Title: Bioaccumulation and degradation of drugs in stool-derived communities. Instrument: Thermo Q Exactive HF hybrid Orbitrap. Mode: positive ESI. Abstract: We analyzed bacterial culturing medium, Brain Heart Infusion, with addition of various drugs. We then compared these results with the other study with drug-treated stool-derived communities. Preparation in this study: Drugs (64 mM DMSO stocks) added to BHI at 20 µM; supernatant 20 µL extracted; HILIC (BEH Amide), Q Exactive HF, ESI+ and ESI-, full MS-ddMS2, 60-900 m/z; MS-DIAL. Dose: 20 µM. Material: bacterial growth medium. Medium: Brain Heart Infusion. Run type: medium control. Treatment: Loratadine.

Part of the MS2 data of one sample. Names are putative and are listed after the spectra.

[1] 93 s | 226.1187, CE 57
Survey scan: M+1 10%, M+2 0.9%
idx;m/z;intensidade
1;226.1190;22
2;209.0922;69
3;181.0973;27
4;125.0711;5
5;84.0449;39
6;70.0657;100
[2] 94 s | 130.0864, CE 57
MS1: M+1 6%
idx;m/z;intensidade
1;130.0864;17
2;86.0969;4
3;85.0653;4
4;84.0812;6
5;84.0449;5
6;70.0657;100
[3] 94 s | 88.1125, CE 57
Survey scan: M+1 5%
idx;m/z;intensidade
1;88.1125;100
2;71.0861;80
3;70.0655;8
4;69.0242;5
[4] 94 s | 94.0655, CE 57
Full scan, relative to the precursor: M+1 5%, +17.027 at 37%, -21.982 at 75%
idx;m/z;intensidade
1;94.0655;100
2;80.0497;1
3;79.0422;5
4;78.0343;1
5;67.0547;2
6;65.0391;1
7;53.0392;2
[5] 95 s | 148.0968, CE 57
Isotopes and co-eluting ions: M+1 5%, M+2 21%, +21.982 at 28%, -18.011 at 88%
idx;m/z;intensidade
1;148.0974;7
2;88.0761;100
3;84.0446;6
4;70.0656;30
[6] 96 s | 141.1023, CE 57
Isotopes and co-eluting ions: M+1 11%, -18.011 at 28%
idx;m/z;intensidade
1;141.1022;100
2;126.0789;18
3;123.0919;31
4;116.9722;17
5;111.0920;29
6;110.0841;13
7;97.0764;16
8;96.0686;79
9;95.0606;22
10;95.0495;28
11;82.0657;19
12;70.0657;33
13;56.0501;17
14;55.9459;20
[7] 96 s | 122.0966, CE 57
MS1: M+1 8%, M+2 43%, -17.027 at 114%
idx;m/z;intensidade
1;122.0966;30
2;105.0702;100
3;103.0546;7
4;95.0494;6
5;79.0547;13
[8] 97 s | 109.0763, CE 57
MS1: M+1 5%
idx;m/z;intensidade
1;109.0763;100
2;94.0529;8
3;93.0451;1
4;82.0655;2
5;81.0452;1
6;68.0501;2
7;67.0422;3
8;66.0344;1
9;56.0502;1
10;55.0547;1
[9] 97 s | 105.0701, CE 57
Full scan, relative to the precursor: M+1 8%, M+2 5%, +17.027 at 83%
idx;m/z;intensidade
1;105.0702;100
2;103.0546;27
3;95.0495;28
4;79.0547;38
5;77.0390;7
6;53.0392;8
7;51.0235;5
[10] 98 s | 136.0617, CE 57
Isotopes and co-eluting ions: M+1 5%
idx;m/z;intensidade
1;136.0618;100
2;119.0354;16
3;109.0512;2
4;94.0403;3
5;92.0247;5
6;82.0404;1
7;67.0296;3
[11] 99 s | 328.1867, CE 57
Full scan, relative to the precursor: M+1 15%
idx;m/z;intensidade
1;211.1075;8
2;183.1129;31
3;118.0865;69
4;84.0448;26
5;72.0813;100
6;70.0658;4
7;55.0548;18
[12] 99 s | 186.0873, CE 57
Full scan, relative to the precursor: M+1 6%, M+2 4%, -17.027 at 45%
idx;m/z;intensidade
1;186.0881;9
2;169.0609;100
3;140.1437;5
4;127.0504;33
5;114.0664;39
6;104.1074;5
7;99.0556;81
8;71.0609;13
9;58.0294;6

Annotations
1 (226.1187): C10H16N3O3+; most likely C10H15N3O3 as [M+H]+. No structure assigned. Class: Carboxylic acids and derivatives.
Possible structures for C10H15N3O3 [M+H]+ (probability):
NC(=O)CCC1NC(=O)C2CCCN2C1=O (in silico): 20%
NC(=O)C1CCC(=O)N2CCCC2C(=O)N1: 4%
NC(=O)C1CCCN1C(=O)C1CCC(=O)N1: 3%
not listed: 73%
2 (130.0864): Composition C6H12NO2+; not identified further.
Possible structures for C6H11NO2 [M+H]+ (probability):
O=C(O)CC1CCCN1: 11%
not listed: 89%
3 (88.1125): Composition C5H14N+; not identified further. Class: Organonitrogen compounds.
4 (94.0655): Assigned ions: 78.0343 C5H4N+, 67.0547 C5H7+, 53.0392 C4H5+. Composition C6H8N+; not identified further. Class: Pyridines and derivatives.
5 (148.0968): Composition C6H14NO3+; not identified further. Class: Carboxylic acids and derivatives.
6 (141.1023): Composition C7H13N2O+; not identified further. Possibly formed in the source.
7 (122.0966): No annotation.
8 (109.0763): Composition C6H9N2+; not identified further. Class: Diazines.
9 (105.0701): Composition C8H9+; not identified further.
10 (136.0617): Composition C5H6N5+; not identified further. Class: Imidazopyrimidines.
11 (328.1867): Main product ions: 183.1129 C9H15N2O2+, 118.0865 C5H12NO2+, 84.0448 C4H6NO+, 72.0813 C4H10N+. C15H26N3O5+; most likely C15H25N3O5 as [M+H]+. No structure assigned.
Possible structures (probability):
CC(C)C(NC(=O)C(NC(=O)C1CCC(=O)N1)C(C)C)C(=O)O as [M+H]+ (in silico): 19%
Glu-Val-Val, CC(C)C(NC(=O)C(NC(=O)C(N)CCC(=O)O)C(C)C)C(=O)O as [M+H-H2O]+: 11%
not listed: 70%
12 (186.0873): Composition C7H12N3O3+; not identified further.
Possible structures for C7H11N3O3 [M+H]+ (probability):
2-(5-methyl-3,6-dioxopiperazin-2-yl)acetamide, CC1NC(=O)C(CC(N)=O)NC1=O: 30%
not listed: 70%
